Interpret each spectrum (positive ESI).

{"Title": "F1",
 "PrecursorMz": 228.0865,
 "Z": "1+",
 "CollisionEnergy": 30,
 "peakList": [[228.0866,100,"precursor"],[193.1587,6],[182.0924,6],[182.0812,6,"C9H12NO3+ (loss of CH2O2)"],[180.0657,5,"C9H10NO3+ (loss of CH4O2)"],[175.1485,7],[166.0975,12],[142.0499,22,"C6H8NO3+ (loss of C4H6O2)"],[138.1027,6],[138.0550,6,"C7H8NO2+ (loss of C3H6O3)"],[109.1012,8,"C8H13+ (loss of C2HNO5)"],[97.0285,17,"C5H5O2+ (loss of C5H9NO3)"],[95.0856,14,"C7H11+ (loss of C3H3NO5)"],[87.0441,17,"C4H7O2+ (loss of C6H7NO3)"],[83.0856,5,"C6H11+ (loss of C4H3NO5)"],[81.0700,9,"C6H9+ (loss of C4H5NO5)"],[70.0652,12,"C4H8N+ (loss of C6H6O5)"],[67.0543,6,"C5H7+ (loss of C5H7NO5)"]]}
ID: Ion formula C10H14NO5+; adduct and structure open.

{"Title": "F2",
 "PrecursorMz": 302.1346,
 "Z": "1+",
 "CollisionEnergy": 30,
 "peakList": [[302.1347,38,"precursor"],[170.0923,100,"C7H12N3O2+ (loss of C5H8O4)"],[126.1024,8,"C6H12N3+ (loss of C6H8O6)"],[109.0760,12,"C6H9N2+ (loss of C6H11NO6)"],[96.0682,8]]}
ID: Likely formula C12H19N3O6 ([M+H]+, ion C12H20N3O6+).
Structure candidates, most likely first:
- C[n+]1cc(CC(N)C(=O)O)n(C2OC(CO)C(O)C2O)c1 as [M]+: 0.14
- Cn1cncc1CC(NC1OC(CO)C(O)C1O)C(=O)O as [M+H]+ (in silico): 0.12
- none of these: 0.74

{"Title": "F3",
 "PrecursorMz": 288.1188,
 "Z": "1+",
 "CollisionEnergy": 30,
 "peakList": [[288.1189,44,"precursor"],[156.0767,100,"C6H10N3O2+ (loss of C5H8O4)"],[110.0712,60,"C5H8N3+ (loss of C6H10O6)"]]}
ID: Ion C11H18N3O6+; neutral C11H17N3O6, RDBE 5; structure open.

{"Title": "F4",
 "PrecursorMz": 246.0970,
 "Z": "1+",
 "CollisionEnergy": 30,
 "peakList": [[246.0969,100,"precursor"],[228.1120,19],[228.0866,89,"C10H14NO5+ (loss of H2O)"],[226.8576,22],[226.8522,29],[226.8460,33],[226.8416,14],[200.0917,43,"C9H14NO4+ (loss of CH2O2)"],[182.0811,12,"C9H12NO3+ (loss of CH2O2 + H2O)"],[138.0548,10,"C7H8NO2+ (loss of C3H8O4)"],[114.0662,12],[114.0551,27,"C5H8NO2+ (loss of C5H8O4)"],[104.0495,11,"C7H6N+ (loss of C3H10O6)"],[102.0550,23,"C4H8NO2+ (loss of C6H8O4)"],[100.0757,13,"C5H10NO+ (loss of C5H6O5)"],[97.0285,22,"C5H5O2+ (loss of C5H11NO4)"],[85.0285,17,"C4H5O2+ (loss of C6H11NO4)"],[70.0652,22,"C4H8N+ (loss of C6H8O6)"]]}
ID: Ion formula C10H16NO6+; adduct and structure open. Likely class: Carboxylic acids and derivatives.

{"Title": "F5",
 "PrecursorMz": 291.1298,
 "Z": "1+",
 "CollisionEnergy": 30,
 "peakList": [[291.1300,100,"precursor"],[273.1202,5,"C10H17N4O5+ (loss of H2O)"],[246.1084,6,"C9H16N3O5+ (loss of CH3NO)"],[228.0977,4,"C9H14N3O4+ (loss of CH5NO2)"],[226.8492,3],[226.8427,3],[176.0665,11,"C5H10N3O4+ (loss of C5H9NO2)"],[159.0764,9,"C6H11N2O3+ (loss of C4H8N2O3)"],[158.0923,6],[158.0560,5,"C5H8N3O3+ (loss of C5H11NO3)"],[134.0448,5,"C4H8NO4+ (loss of C6H11N3O2)"],[133.0971,8,"C5H13N2O2+ (loss of C5H6N2O4)"],[131.0450,4,"C4H7N2O3+ (loss of C6H12N2O3)"],[116.0705,29,"C5H10NO2+ (loss of C5H9N3O4)"],[115.0865,7,"C5H11N2O+ (loss of C5H8N2O5)"],[113.0709,3,"C5H9N2O+ (loss of C5H10N2O5)"],[88.0393,12,"C3H6NO2+"],[70.0652,50,"C4H8N+"]]}
ID: Tentative: Argininosuccinic acid (C10H18N4O6, [M+H]+), NC(CCCNC(=N)NC(CC(=O)O)C(=O)O)C(=O)O, or a close isomer. Class: Organic acids and derivatives / Carboxylic acids and derivatives.

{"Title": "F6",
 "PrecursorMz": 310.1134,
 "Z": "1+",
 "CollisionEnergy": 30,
 "peakList": [[310.1098,28,"precursor"],[292.1025,66,"C11H18NO8+ (loss of H2O)"],[274.0921,100,"C11H16NO7+ (loss of 2 H2O)"],[226.8561,33],[226.8491,28],[226.8459,26],[226.8441,44],[226.8403,24],[226.1273,28],[197.0443,24,"C9H9O5+ (loss of C2H11NO4)"],[167.0340,31,"C8H7O4+ (loss of C3H13NO5)"],[159.1127,21],[130.0863,25,"C6H12NO2+ (loss of C5H8O7)"],[130.0498,24,"C5H8NO3+ (loss of C6H12O6)"],[121.0284,41,"C7H5O2+ (loss of C4H15NO7)"],[98.0965,21,"C6H12N+"],[85.0842,47],[84.0809,67,"C5H10N+"]]}
ID: Likely formula C11H19NO9 ([M+H]+, ion C11H20NO9+).
Structure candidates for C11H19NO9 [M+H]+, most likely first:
- N-acetylneuraminate, CC(=O)NC1C(O)CC(O)(C(=O)O)OC1C(O)C(O)CO: 0.14
- Aceneuramic acid, CC(=O)NC(C(O)CC(=O)C(=O)O)C(O)C(O)C(O)CO: 0.06
- none of these: 0.80

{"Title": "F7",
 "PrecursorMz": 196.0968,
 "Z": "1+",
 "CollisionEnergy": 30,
 "peakList": [[196.0969,100,"precursor"],[181.0734,15,"C9H11NO3+•"],[178.0862,5,"C10H12NO2+ (loss of H2O)"],[178.0499,5],[168.1021,3,"C9H14NO2+ (loss of CO)"],[168.0655,5,"C8H10NO3+ (loss of C2H4)"],[150.0912,17,"C9H12NO+ (loss of CH2O2)"],[150.0550,8,"C8H8NO2+ (loss of C2H6O)"],[122.0600,3,"C7H8NO+ (loss of C3H6O2)"],[99.0441,4,"C5H7O2+ (loss of C5H7NO)"],[80.0495,27,"C5H6N+ (loss of C5H8O3)"],[74.0059,10],[71.0491,21,"C4H7O+ (loss of C6H7NO2)"]]}
ID: Ion formula C10H14NO3+; adduct and structure open.

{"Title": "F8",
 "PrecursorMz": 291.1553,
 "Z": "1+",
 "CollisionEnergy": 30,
 "peakList": [[291.1543,100,"precursor"],[274.1227,6],[237.1231,9,"C12H17N2O3+ (loss of 3 H2O)"],[226.8528,10],[162.0760,6,"C6H12NO4+ (loss of C6H11NO2)"],[130.0862,31,"C6H12NO2+ (loss of C6H11NO4)"],[116.0705,6,"C5H10NO2+ (loss of C7H13NO4)"],[84.0808,63,"C5H10N+"],[70.0652,12,"C4H8N+"]]}
ID: Ion formula C12H23N2O6+; adduct and structure open. Likely class: Carboxylic acids and derivatives.

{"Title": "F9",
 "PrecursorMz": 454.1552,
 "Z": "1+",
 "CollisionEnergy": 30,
 "peakList": [[292.1024,50,"C11H18NO8+ (loss of C6H10O5)"],[274.0921,100,"C11H16NO7+ (loss of C6H12O6)"],[226.8580,24],[226.8528,26],[226.8412,24],[215.0551,5,"C9H11O6+"],[214.0710,8,"C9H12NO5+"],[197.0441,22,"C9H9O5+"],[196.0603,6,"C9H10NO4+"],[179.0338,9,"C9H7O4+"],[167.0338,26,"C8H7O4+"],[166.0497,5,"C8H8NO3+"],[151.0390,9,"C8H7O3+"],[150.0548,8,"C8H8NO2+"],[121.0283,33,"C7H5O2+"],[96.0443,5,"C5H6NO+"],[85.0284,5,"C4H5O2+"],[60.0445,8,"C2H6NO+"]]}
ID: Ion formula C17H28NO13+; adduct and structure open. Likely class: Organooxygen compounds.
Structure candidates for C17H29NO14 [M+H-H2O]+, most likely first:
- CC(=O)NC1C(O)CC(OC2C(O)C(O)OC(CO)C2O)(C(=O)O)OC1C(O)C(O)CO: 0.23
- CC(=O)NC1C(O)CC(OC2C(O)OC(CO)C(O)C2O)(C(=O)O)OC1C(O)C(O)CO: 0.08
- CC(=O)NC1C(O)CC(OC2C(CO)OC(O)C(O)C2O)(C(=O)O)OC1C(O)C(O)CO: 0.07
- Glycan 6-Sialylgalactose, CC(=O)NC1C(O)CC(OCC(O)C(O)C(O)C(O)C=O)(C(=O)O)OC1C(O)C(O)CO: 0.07
- none of these: 0.55

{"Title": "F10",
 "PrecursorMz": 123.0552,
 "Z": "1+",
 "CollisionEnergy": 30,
 "peakList": [[123.0553,100,"precursor"],[105.0739,1],[96.0555,1],[96.0444,3,"C5H6NO+ (loss of HCN)"],[95.0855,1],[95.0604,10,"C5H7N2+ (loss of CO)"],[82.0288,1,"C4H4NO+ (loss of C2H3N)"],[81.0700,1],[80.0495,2,"C5H6N+ (loss of HNCO)"],[68.0495,1,"C4H6N+ (loss of C2HNO)"],[54.0339,3,"C3H4N+ (loss of C3H3NO)"]]}
ID: Ion formula C6H7N2O+; adduct and structure open.

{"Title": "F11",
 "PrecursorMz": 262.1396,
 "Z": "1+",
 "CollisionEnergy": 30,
 "peakList": [[262.1400,100,"precursor"],[245.1132,18,"C10H17N2O5+ (loss of NH3)"],[244.1297,6,"C10H18N3O4+ (loss of H2O)"],[226.8536,4],[209.0915,3,"C10H13N2O3+ (loss of 2 H2O + NH3)"],[199.1077,14,"C9H15N2O3+ (loss of CH5NO2)"],[182.0811,4,"C9H12NO3+ (loss of CH8N2O2)"],[147.1128,26,"C6H15N2O2+ (loss of C4H5NO3)"],[130.0862,31,"C6H12NO2+ (loss of C4H8N2O3)"],[129.1022,36,"C6H13N2O+ (loss of C4H7NO4)"],[101.1073,5,"C5H13N2+ (loss of C5H7NO5)"],[84.0808,74,"C5H10N+ (loss of C5H10N2O5)"],[74.0237,7,"C2H4NO2+ (loss of C8H16N2O3)"],[70.0652,3,"C4H8N+ (loss of C6H12N2O5)"],[70.0288,3,"C3H4NO+ (loss of C7H16N2O4)"]]}
ID: Likely formula C10H19N3O5 ([M+H]+, ion C10H20N3O5+). Likely class: Carboxylic acids and derivatives.
Structure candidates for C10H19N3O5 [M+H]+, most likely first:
- Aspartylysine, NCCCCC(NC(=O)CC(N)C(=O)O)C(=O)O: 0.48
- Alpha-Aspartyl-lysine, NCCCCC(NC(=O)C(N)CC(=O)O)C(=O)O: 0.03
- none of these: 0.49

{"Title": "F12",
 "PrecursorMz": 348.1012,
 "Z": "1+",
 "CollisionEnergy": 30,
 "peakList": [[348.1014,100,"precursor"],[330.1171,7],[261.0690,74,"C13H13N2O2S+ (loss of C3H5NO2)"],[259.0535,28,"C13H11N2O2S+ (loss of C3H7NO2)"],[231.0584,24,"C12H11N2OS+ (loss of C4H7NO3)"],[228.0889,10,"C13H12N2O2+•"],[226.8552,13],[113.0596,65,"C6H9O2+"]]}
ID: Best ion formula, uncertain: C16H18N3O4S+.

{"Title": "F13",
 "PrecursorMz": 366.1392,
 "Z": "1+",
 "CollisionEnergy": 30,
 "peakList": [[366.1389,82,"precursor"],[226.8595,10],[226.8559,26],[226.8465,8],[226.8447,35],[226.8398,17],[204.0865,38,"C8H14NO5+ (loss of C6H10O5)"],[186.0761,17,"C8H12NO4+ (loss of C6H12O6)"],[168.0654,28,"C8H10NO3+ (loss of C6H14O7)"],[144.0655,14,"C6H10NO3+"],[138.0549,100,"C7H8NO2+"],[126.0549,67,"C6H8NO2+"],[96.0444,6,"C5H6NO+"],[91.0388,6,"C3H7O3+"],[85.0285,7,"C4H5O2+"],[84.0444,27,"C4H6NO+"]]}
ID: [M+H-H2O]+ of C14H25NO11: Gal.beta.1-4GlcNAc, CC(=O)NC1C(O)OC(CO)C(OC2OC(CO)C(O)C(O)C2O)C1O, or an isomer much like it. Likely class: Organooxygen compounds.
Structure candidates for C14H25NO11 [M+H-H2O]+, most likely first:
- Glycan Lacto-N-biose, CC(=O)NC1C(O)OC(CO)C(O)C1OC1OC(CO)C(O)C(O)C1O: 0.06
- Gal.beta.1-4GlcNAc, CC(=O)NC1C(O)OC(CO)C(OC2OC(CO)C(O)C(O)C2O)C1O: 0.04
- none of these: 0.90

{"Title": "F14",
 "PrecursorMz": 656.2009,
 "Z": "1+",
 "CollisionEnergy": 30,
 "peakList": [[656.2005,100,"precursor"],[612.2101,5,"C22H39NNaO17+ (loss of CO2)"],[365.1053,59,"C12H22NaO11+"],[314.0847,11,"C11H17NNaO8+"],[226.8428,7],[72.9115,5]]}
ID: [M+Na]+ of C23H39NO19: Glycan 3'-Sialyllactose, CC(=O)NC1C(O)CC(OC2C(O)C(CO)OC(OC3C(CO)OC(O)C(O)C3O)C2O)(C(=O)O)OC1C(O)C(O)CO, or an isomer much like it. Likely class: Organooxygen compounds.
Structure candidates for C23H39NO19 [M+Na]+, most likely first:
- Glycan 3'-Sialyllactose, CC(=O)NC1C(O)CC(OC2C(O)C(CO)OC(OC3C(CO)OC(O)C(O)C3O)C2O)(C(=O)O)OC1C(O)C(O)CO: 0.05
- CC(=O)NC1C(O)CC(OCC2OC(OC(C(O)CO)C(O)C(O)C=O)C(O)C(O)C2O)(C(=O)O)OC1C(O)C(O)CO: 0.05
- CC(=O)NC1C(O)CC(OC2C(CO)OC(OC3C(CO)OC(O)C(O)C3O)C(O)C2O)(C(=O)O)OC1C(O)C(O)CO: 0.04
- CC(=O)NC1C(O)CC(OC2C(O)C(CO)OC(OCC3OC(O)C(O)C(O)C3O)C2O)(C(=O)O)OC1C(O)C(O)CO: 0.03
- none of these: 0.83

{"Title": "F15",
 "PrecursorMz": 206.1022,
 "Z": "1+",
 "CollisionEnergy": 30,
 "peakList": [[206.1024,100,"precursor"],[188.0917,8,"C8H14NO4+ (loss of H2O)"],[178.0498,7],[170.0811,7,"C8H12NO3+ (loss of 2 H2O)"],[161.0791,9],[160.0968,53,"C7H14NO3+ (loss of CH2O2)"],[160.0758,4],[160.0428,9],[146.0600,6],[142.0862,16,"C7H12NO2+ (loss of CH2O2 + H2O)"],[142.0498,4,"C6H8NO3+ (loss of C2H8O2)"],[124.0757,8,"C7H10NO+ (loss of CH6O4)"],[114.0550,8,"C5H8NO2+ (loss of C3H8O3)"],[96.0808,6,"C6H10N+ (loss of C2H6O5)"],[85.0649,5,"C5H9O+ (loss of C3H7NO4)"],[84.0445,10,"C4H6NO+ (loss of C4H10O4)"],[82.0652,5,"C5H8N+ (loss of C3H8O5)"],[68.0495,5,"C4H6N+ (loss of C4H10O5)"]]}
ID: Likely formula C8H15NO5 ([M+H]+, ion C8H16NO5+). Likely class: Carboxylic acids and derivatives.

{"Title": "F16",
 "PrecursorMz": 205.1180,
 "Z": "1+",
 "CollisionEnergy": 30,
 "peakList": [[205.1184,47,"precursor"],[160.0757,9],[142.0862,10,"C7H12NO2+ (loss of CH5NO2)"],[130.0862,49,"C6H12NO2+ (loss of C2H5NO2)"],[100.0757,4,"C5H10NO+ (loss of C3H7NO3)"],[84.0809,100,"C5H10N+ (loss of C3H7NO4)"]]}
ID: Likely formula C8H16N2O4 ([M+H]+, ion C8H17N2O4+). Likely class: Carboxylic acids and derivatives.
Structure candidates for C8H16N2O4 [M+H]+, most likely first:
- CML - carboxymethyl lysine, NC(CCCCNCC(=O)O)C(=O)O: 0.27
- none of these: 0.73

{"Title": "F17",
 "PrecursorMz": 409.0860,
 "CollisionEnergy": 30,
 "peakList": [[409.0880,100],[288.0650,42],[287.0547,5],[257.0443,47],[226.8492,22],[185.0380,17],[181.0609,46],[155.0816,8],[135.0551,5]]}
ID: Unknown.

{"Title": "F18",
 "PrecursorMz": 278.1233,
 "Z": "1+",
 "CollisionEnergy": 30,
 "peakList": [[278.1234,100,"precursor"],[260.1127,10,"C11H18NO6+ (loss of H2O)"],[242.1019,4,"C11H16NO5+ (loss of 2 H2O)"],[232.1179,27,"C10H18NO5+ (loss of CH2O2)"],[226.8545,3],[214.1072,12,"C10H16NO4+ (loss of CH2O2 + H2O)"],[201.0393,9,"C8H9O6+ (loss of C3H11NO)"],[186.1125,6,"C9H16NO3+ (loss of C2H4O4)"],[183.0288,6,"C8H7O5+ (loss of C3H13NO2)"],[168.1019,12,"C9H14NO2+ (loss of C2H6O5)"],[157.0495,6,"C7H9O4+ (loss of C4H11NO3)"],[155.0336,4],[130.0498,12,"C5H8NO3+ (loss of C6H12O4)"],[111.0440,4,"C6H7O2+ (loss of C5H13NO5)"],[85.0649,25,"C5H9O+ (loss of C6H11NO6)"],[84.0808,4,"C5H10N+ (loss of C6H10O7)"],[84.0444,12,"C4H6NO+ (loss of C7H14O6)"],[67.0543,4,"C5H7+"]]}
ID: Likely formula C11H19NO7 ([M+H]+, ion C11H20NO7+). Likely class: Carboxylic acids and derivatives.

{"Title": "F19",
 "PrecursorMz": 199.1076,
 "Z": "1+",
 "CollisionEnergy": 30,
 "peakList": [[199.1077,100,"precursor"],[184.0634,10],[181.0971,20,"C9H13N2O2+ (loss of H2O)"],[171.0870,10],[163.0867,25,"C9H11N2O+ (loss of 2 H2O)"],[153.0660,7,"C7H9N2O2+ (loss of C2H6O)"],[151.0866,6,"C8H11N2O+ (loss of CH4O2)"],[139.0867,5,"C7H11N2O+ (loss of C2H4O2)"],[137.0712,5,"C7H9N2O+ (loss of C2H6O2)"],[135.0918,19,"C8H11N2+ (loss of CH2O2 + H2O)"],[125.0712,7,"C6H9N2O+ (loss of C3H6O2)"],[121.0759,19,"C7H9N2+ (loss of C2H6O3)"],[109.0760,5,"C6H9N2+ (loss of C3H6O3)"],[100.0758,7,"C5H10NO+ (loss of C4H5NO2)"],[96.0444,9,"C5H6NO+ (loss of C4H9NO2)"],[84.0809,70,"C5H10N+ (loss of C4H5NO3)"],[74.0965,23,"C4H12N+ (loss of C5H3NO3)"]]}
ID: Ion formula C9H15N2O3+; adduct and structure open.

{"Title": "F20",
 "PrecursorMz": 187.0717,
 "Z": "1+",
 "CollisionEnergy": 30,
 "peakList": [[187.0713,100,"precursor"],[172.0187,2],[169.0607,36,"C7H9N2O3+ (loss of H2O)"],[163.9403,2],[144.0808,2],[141.0658,40,"C6H9N2O2+ (loss of CH2O2)"],[125.0709,31,"C6H9N2O+ (loss of CH2O3)"],[123.0552,11,"C6H7N2O+ (loss of CH2O2 + H2O)"],[114.9714,2],[97.0760,17,"C5H9N2+ (loss of C2H2O4)"],[96.0682,3],[95.0604,2,"C5H7N2+ (loss of C2H4O4)"],[88.0216,8],[84.0444,3,"C4H6NO+ (loss of C3H5NO3)"],[83.0856,2,"C6H11+ (loss of CN2O4)"],[70.0651,2,"C4H8N+ (loss of C3H3NO4)"],[46.0651,2,"C2H8N+ (loss of C5H3NO4)"]]}
ID: Ion formula C7H11N2O4+; adduct and structure open.
